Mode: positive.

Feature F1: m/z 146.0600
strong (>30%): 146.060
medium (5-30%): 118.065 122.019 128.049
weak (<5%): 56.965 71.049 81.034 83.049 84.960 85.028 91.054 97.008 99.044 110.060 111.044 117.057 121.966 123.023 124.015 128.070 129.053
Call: Composition C9H8NO+; not identified further. Estimated probability 1.00. Elutes at 116 s.
Assigned peaks: m/z 81.034 C5H5O+ (loss of C4H3N) | m/z 91.054 C7H7+ (loss of C2HNO) | m/z 118.065 C8H8N+ (loss of CO) | m/z 128.049 C9H6N+ (loss of H2O) | m/z 146.060 C9H8NO+ precursor

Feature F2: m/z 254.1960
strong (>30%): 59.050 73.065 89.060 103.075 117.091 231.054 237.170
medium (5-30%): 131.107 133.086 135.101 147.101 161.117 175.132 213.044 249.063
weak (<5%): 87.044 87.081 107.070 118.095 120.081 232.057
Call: Likely formula C11H24O5 ([M+NH4]+, ion C11H28NO5+). Class: Organooxygen compounds. Estimated probability 0.99. Elutes at 157 s.
Chance of each structure for C11H24O5 [M+NH4]+: 1-[2-[2-(2-ethoxyethoxy)ethoxy]ethoxy]-2-methoxyethane, CCOCCOCCOCCOCCOC (0.30) | other (0.70)
Assigned peaks: m/z 59.050 C3H7O+ | m/z 73.065 C4H9O+ | m/z 89.060 C4H9O2+ | m/z 103.075 C5H11O2+ | m/z 117.091 C6H13O2+ | m/z 131.107 C7H15O2+ | m/z 133.086 C6H13O3+ | m/z 135.101 C6H15O3+ | m/z 161.117 C8H17O3+ (loss of C3H11NO2) | m/z 175.132 C9H19O3+ (loss of C2H9NO2) | m/z 237.170 C11H25O5+ (loss of NH3)

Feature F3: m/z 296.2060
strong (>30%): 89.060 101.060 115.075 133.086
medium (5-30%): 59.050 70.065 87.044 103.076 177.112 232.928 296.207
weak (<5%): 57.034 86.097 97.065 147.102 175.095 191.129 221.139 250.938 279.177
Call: Composition C13H30NO6+; not identified further. Estimated probability 0.99. Elutes at 159 s.
Chance of each structure: 1,4,7,10,13,16-hexaoxacyclononadecane, C1COCCOCCOCCOCCOCCOC1 as [M+NH4]+ (0.08) | NCCCOCCOCCOCCOCCOCCO as [M+H]+ (in silico) (0.06) | 2-methyl-1,4,7,10,13,16-hexaoxacyclooctadecane, CC1COCCOCCOCCOCCOCCO1 as [M+NH4]+ (0.03) | other (0.83)
Assigned peaks: m/z 59.050 C3H7O+ | m/z 70.065 C4H8N+ | m/z 87.044 C4H7O2+ | m/z 89.060 C4H9O2+ | m/z 101.060 C5H9O2+ | m/z 103.076 C5H11O2+ | m/z 115.075 C6H11O2+ | m/z 133.086 C6H13O3+ | m/z 177.112 C8H17O4+ | m/z 296.207 C13H30NO6+ precursor

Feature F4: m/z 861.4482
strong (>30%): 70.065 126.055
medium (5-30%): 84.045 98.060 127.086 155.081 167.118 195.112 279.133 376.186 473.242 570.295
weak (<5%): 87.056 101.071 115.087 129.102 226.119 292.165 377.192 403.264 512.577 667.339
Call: Likely formula C44H60N8O10 ([M+H]+, ion C44H61N8O10+). Estimated probability 0.90. Elutes at 162 s.
Chance of each structure for C44H60N8O10 [M+H]+: O=C(O)C(Cc1ccc(O)cc1)NC(=O)C1CCCN1C(=O)C1CCCN1C(=O)C1CCCN1C(=O)C1CCCN1C(=O)C1CCCN1C(=O)C1CCCN1C(=O)C1CCCN1 (in silico) (0.22) | other (0.78)
Assigned peaks: m/z 70.065 C4H8N+ | m/z 84.045 C4H6NO+ | m/z 98.060 C5H8NO+ | m/z 115.087 C5H11N2O+ | m/z 126.055 C6H8NO2+ | m/z 127.086 C6H11N2O+ | m/z 155.081 C7H11N2O2+ | m/z 167.118 C9H15N2O+ | m/z 195.112 C10H15N2O2+ | m/z 279.133 C14H19N2O4+

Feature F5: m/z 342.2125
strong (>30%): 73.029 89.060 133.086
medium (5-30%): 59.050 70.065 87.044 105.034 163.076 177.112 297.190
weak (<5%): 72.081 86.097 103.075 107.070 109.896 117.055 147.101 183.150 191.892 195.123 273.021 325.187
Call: Composition C14H32NO8+; not identified further. Class: Carboxylic acids and derivatives. Estimated probability 0.99. Elutes at 163 s.
Assigned peaks: m/z 59.050 C3H7O+ | m/z 73.029 C3H5O2+ | m/z 87.044 C4H7O2+ | m/z 89.060 C4H9O2+ | m/z 103.075 C5H11O2+ | m/z 105.034 C7H5O+ | m/z 133.086 C6H13O3+ | m/z 163.076 C10H11O2+ | m/z 177.112 C8H17O4+ | m/z 195.123 C8H19O5+ | m/z 297.190 C13H29O7+ (loss of CH3NO) | m/z 325.187 C14H29O8+ (loss of NH3)

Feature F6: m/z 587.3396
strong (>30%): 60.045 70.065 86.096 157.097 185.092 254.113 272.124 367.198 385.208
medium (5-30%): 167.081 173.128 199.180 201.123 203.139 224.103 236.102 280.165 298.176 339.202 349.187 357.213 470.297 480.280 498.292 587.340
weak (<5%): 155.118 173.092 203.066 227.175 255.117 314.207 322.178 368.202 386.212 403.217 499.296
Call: Likely formula C26H46N6O9 ([M+H]+, ion C26H47N6O9+). Class: Polypeptides. Estimated probability 0.99. Elutes at 166 s.
Assigned peaks: m/z 60.045 C2H6NO+ | m/z 70.065 C4H8N+ | m/z 86.096 C5H12N+ | m/z 155.118 C8H15N2O+ | m/z 157.097 C7H13N2O2+ | m/z 167.081 C8H11N2O2+ | m/z 173.092 C7H13N2O3+ | m/z 173.128 C8H17N2O2+ | m/z 185.092 C8H13N2O3+ | m/z 199.180 C11H23N2O+ | m/z 201.123 C9H17N2O3+ | m/z 203.139 C9H19N2O3+ | m/z 224.103 C10H14N3O3+ | m/z 236.102 C11H14N3O3+ | m/z 254.113 C11H16N3O4+ | m/z 272.124 C11H18N3O5+ | m/z 280.165 C14H22N3O3+ | m/z 298.176 C14H24N3O4+ | m/z 314.207 C15H28N3O4+ | m/z 385.208 C17H29N4O6+ | m/z 470.297 C22H40N5O6+ | m/z 480.280 C23H38N5O6+ | m/z 498.292 C23H40N5O7+ (loss of C3H7NO2) | m/z 587.340 C26H47N6O9+ precursor

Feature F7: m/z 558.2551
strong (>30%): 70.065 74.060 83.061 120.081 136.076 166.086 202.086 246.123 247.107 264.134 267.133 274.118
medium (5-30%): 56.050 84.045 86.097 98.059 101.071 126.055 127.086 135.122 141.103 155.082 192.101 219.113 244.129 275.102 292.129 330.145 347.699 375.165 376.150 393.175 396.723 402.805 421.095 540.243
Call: Likely formula C27H35N5O8 ([M+H]+, ion C27H36N5O8+). Class: Polypeptides. Estimated probability 0.99. Elutes at 166 s.
Chance of each structure for C27H35N5O8 [M+H]+: CC(O)C(NC(=O)C(Cc1ccc(O)cc1)NC(=O)C(N)CCC(N)=O)C(=O)NC(Cc1ccccc1)C(=O)O (in silico) (0.21) | other (0.79)
Assigned peaks: m/z 56.050 C3H6N+ | m/z 70.065 C4H8N+ | m/z 74.060 C3H8NO+ | m/z 83.061 C4H7N2+ | m/z 84.045 C4H6NO+ | m/z 86.097 C5H12N+ | m/z 98.059 C5H8NO+ | m/z 101.071 C4H9N2O+ | m/z 120.081 C8H10N+ | m/z 126.055 C6H8NO2+ | m/z 127.086 C6H11N2O+ | m/z 136.076 C8H10NO+ | m/z 141.103 C7H13N2O+ | m/z 155.082 C7H11N2O2+ | m/z 166.086 C9H12NO2+ | m/z 202.086 C12H12NO2+ | m/z 219.113 C12H15N2O2+ | m/z 244.129 C10H18N3O4+ | m/z 246.123 C13H16N3O2+ | m/z 247.107 C13H15N2O3+ | m/z 264.134 C13H18N3O3+ | m/z 267.133 C13H19N2O4+ | m/z 274.118 C14H16N3O3+ | m/z 275.102 C14H15N2O4+ | m/z 292.129 C14H18N3O4+ | m/z 330.145 C17H20N3O4+ | m/z 375.165 C18H23N4O5+ | m/z 376.150 C18H22N3O6+ | m/z 393.175 C18H25N4O6+ | m/z 540.243 C27H34N5O7+ (loss of H2O)

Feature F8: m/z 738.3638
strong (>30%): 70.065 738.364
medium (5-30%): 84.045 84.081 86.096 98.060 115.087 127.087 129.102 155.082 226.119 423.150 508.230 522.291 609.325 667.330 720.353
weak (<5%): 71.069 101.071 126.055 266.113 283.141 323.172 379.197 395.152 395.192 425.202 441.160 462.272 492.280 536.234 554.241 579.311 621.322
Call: Likely formula C31H53N7O12 ([M+Na]+, ion C31H53N7NaO12+). Class: Polypeptides. This ion alone may not settle the call. Estimated probability 0.92. Elutes at 168 s.
Assigned peaks: m/z 70.065 C4H8N+ | m/z 84.045 C4H6NO+ | m/z 84.081 C5H10N+ | m/z 86.096 C5H12N+ | m/z 98.060 C5H8NO+ | m/z 115.087 C5H11N2O+ | m/z 126.055 C6H8NO2+ | m/z 127.087 C6H11N2O+ | m/z 129.102 C6H13N2O+ | m/z 155.082 C7H11N2O2+ | m/z 508.230 C24H34N3O9+ | m/z 720.353 C31H51N7NaO11+ (loss of H2O) | m/z 738.364 C31H53N7NaO12+ precursor

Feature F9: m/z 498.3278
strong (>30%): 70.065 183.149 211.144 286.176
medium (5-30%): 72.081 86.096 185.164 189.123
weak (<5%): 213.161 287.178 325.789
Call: Likely formula C24H43N5O6 ([M+H]+, ion C24H44N5O6+). Class: Polypeptides. Estimated probability 0.99. Elutes at 170 s.
Chance of each structure for C24H43N5O6 [M+H]+: CC(C)CC(N)C(=O)NC(C(=O)N1CCCC1C(=O)NC(CC(C)C)C(=O)NCC(=O)O)C(C)C (in silico) (0.07) | CCC(C)C(N)C(=O)NC(C(=O)N1CCCC1C(=O)NC(CC(C)C)C(=O)NCC(=O)O)C(C)C (in silico) (0.03) | other (0.90)
Assigned peaks: m/z 70.065 C4H8N+ | m/z 72.081 C4H10N+ | m/z 86.096 C5H12N+ | m/z 183.149 C10H19N2O+ | m/z 185.164 C10H21N2O+ | m/z 189.123 C8H17N2O3+ | m/z 211.144 C11H19N2O2+ | m/z 286.176 C13H24N3O4+

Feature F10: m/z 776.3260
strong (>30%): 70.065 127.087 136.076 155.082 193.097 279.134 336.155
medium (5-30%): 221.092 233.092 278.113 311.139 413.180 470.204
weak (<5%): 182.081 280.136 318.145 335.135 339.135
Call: Likely formula C38H45N7O11 ([M+H]+, ion C38H46N7O11+). Class: Polypeptides. Estimated probability 0.97. Elutes at 170 s.
Chance of each structure for C38H45N7O11 [M+H]+: NCC(=O)NC(Cc1ccc(O)cc1)C(=O)NCC(=O)NC(Cc1ccc(O)cc1)C(=O)NCC(=O)N1CCCC1C(=O)NC(Cc1ccc(O)cc1)C(=O)O (in silico) (0.18) | other (0.82)
Assigned peaks: m/z 70.065 C4H8N+ | m/z 127.087 C6H11N2O+ | m/z 136.076 C8H10NO+ | m/z 155.082 C7H11N2O2+ | m/z 182.081 C9H12NO3+ | m/z 193.097 C10H13N2O2+ | m/z 221.092 C11H13N2O3+ | m/z 233.092 C12H13N2O3+ | m/z 279.134 C14H19N2O4+ | m/z 311.139 C18H19N2O3+

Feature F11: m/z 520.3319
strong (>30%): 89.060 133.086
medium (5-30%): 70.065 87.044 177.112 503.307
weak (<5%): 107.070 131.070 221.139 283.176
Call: Composition C22H50NO12+; not identified further. Class: Organooxygen compounds. Estimated probability 0.98. Elutes at 172 s.
Assigned peaks: m/z 87.044 C4H7O2+ | m/z 89.060 C4H9O2+ | m/z 133.086 C6H13O3+ | m/z 177.112 C8H17O4+ | m/z 503.307 C22H47O12+ (loss of NH3)

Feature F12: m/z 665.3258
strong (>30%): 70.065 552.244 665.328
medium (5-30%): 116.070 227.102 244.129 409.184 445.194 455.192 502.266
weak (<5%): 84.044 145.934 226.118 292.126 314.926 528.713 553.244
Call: Likely formula C32H46N6O8 ([M+Na]+, ion C32H46N6NaO8+). Class: Polypeptides. Estimated probability 0.94. Elutes at 174 s.
Chance of each structure for C32H46N6O8 [M+Na]+: CCC(C)C(NC(=O)C1CCCN1C(=O)CNC(=O)C1CCCN1C(=O)C1CCCN1C(=O)C(N)Cc1ccc(O)cc1)C(=O)O (in silico) (0.09) | CC(C)CC(NC(=O)C1CCCN1C(=O)CNC(=O)C1CCCN1C(=O)C1CCCN1C(=O)C(N)Cc1ccc(O)cc1)C(=O)O (in silico) (0.05) | other (0.86)
Assigned peaks: m/z 70.065 C4H8N+ | m/z 84.044 C4H6NO+ | m/z 116.070 C5H10NO2+ | m/z 226.118 C10H16N3O3+ | m/z 665.328 C32H46N6NaO8+ precursor

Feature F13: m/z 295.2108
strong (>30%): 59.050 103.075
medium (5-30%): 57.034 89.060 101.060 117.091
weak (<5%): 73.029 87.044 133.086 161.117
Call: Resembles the [M+H]+ spectrum of PPG (5) (CC(O)COC(C)COC(C)COC(C)COC(C)CO, m/z 309.2272); the precursor differs by -CH2. (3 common, 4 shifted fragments) Formula C14H30O6, [M+H]+. Suggests one CH2 fewer (demethylated form or lower homolog). The link is tentative. Elutes at 182 s.
Assigned peaks: m/z 57.034 C3H5O+ | m/z 59.050 C3H7O+ | m/z 101.060 C5H9O2+ | m/z 103.075 C5H11O2+ | m/z 117.091 C6H13O2+ | m/z 161.117 C8H17O3+

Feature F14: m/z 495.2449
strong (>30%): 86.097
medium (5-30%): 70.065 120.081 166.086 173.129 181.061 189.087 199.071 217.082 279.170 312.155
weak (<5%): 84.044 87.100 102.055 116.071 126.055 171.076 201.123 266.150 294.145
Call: Likely formula C23H34N4O8 ([M+H]+, ion C23H35N4O8+). Class: Polypeptides. Estimated probability 1.00. Elutes at 183 s.
Chance of each structure for C23H34N4O8 [M+H]+: CC(C)CC(NC(=O)C(CO)NC(=O)C(N)CCC(=O)O)C(=O)NC(Cc1ccccc1)C(=O)O (in silico) (0.20) | other (0.80)
Assigned peaks: m/z 70.065 C4H8N+ | m/z 86.097 C5H12N+ | m/z 120.081 C8H10N+ | m/z 126.055 C6H8NO2+ | m/z 166.086 C9H12NO2+ | m/z 171.076 C7H11N2O3+ | m/z 173.129 C8H17N2O2+ | m/z 181.061 C8H9N2O3+ | m/z 189.087 C7H13N2O4+ | m/z 199.071 C8H11N2O4+ | m/z 217.082 C8H13N2O5+ | m/z 266.150 C13H20N3O3+ | m/z 279.170 C15H23N2O3+ | m/z 312.155 C14H22N3O5+

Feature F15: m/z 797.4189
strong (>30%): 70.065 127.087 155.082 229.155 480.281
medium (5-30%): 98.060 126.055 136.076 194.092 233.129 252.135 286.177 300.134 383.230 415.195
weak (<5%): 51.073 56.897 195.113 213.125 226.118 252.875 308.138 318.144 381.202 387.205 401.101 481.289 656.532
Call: Likely formula C39H56N8O10 ([M+H]+, ion C39H57N8O10+). Class: Polypeptides. Estimated probability 0.94. Elutes at 183 s.
Assigned peaks: m/z 70.065 C4H8N+ | m/z 98.060 C5H8NO+ | m/z 126.055 C6H8NO2+ | m/z 127.087 C6H11N2O+ | m/z 136.076 C8H10NO+ | m/z 155.082 C7H11N2O2+ | m/z 194.092 C9H12N3O2+ | m/z 229.155 C11H21N2O3+ | m/z 233.129 C13H17N2O2+ | m/z 252.135 C12H18N3O3+ | m/z 300.134 C16H18N3O3+ | m/z 318.144 C16H20N3O4+

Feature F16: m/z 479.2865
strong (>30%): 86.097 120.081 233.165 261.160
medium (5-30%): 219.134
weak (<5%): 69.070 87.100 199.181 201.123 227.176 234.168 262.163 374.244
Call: Composition C24H39N4O6+; not identified further. Class: Polypeptides. Estimated probability 1.00. Elutes at 185 s.
Assigned peaks: m/z 86.097 C5H12N+ | m/z 120.081 C8H10N+ | m/z 219.134 C9H19N2O4+ | m/z 233.165 C14H21N2O+ | m/z 261.160 C15H21N2O2+

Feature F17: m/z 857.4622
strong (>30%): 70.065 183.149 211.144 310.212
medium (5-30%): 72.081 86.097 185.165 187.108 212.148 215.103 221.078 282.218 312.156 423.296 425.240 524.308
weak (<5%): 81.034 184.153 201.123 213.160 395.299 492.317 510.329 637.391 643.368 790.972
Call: Likely formula C38H64N8O14 ([M+H]+, ion C38H65N8O14+). Estimated probability 0.99. Elutes at 191 s.
Assigned peaks: m/z 70.065 C4H8N+ | m/z 72.081 C4H10N+ | m/z 86.097 C5H12N+ | m/z 183.149 C10H19N2O+ | m/z 185.165 C10H21N2O+ | m/z 187.108 C8H15N2O3+ | m/z 211.144 C11H19N2O2+ | m/z 282.218 C15H28N3O2+ | m/z 310.212 C16H28N3O3+

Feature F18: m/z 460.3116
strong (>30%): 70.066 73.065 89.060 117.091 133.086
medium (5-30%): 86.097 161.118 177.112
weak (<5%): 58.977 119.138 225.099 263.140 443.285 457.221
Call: Composition C20H46NO10+; not identified further. Class: Organooxygen compounds. Estimated probability 1.00. Elutes at 191 s.
Assigned peaks: m/z 73.065 C4H9O+ | m/z 89.060 C4H9O2+ | m/z 117.091 C6H13O2+ | m/z 133.086 C6H13O3+ | m/z 161.118 C8H17O3+ | m/z 177.112 C8H17O4+ | m/z 443.285 C20H43O10+ (loss of NH3)

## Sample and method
Organism: Homo sapiens
MS platform: Q Exactive
Time: 10:00 h
Extract: 80% methanol
Material: saliva
Title: SEED - Saliva Dataset
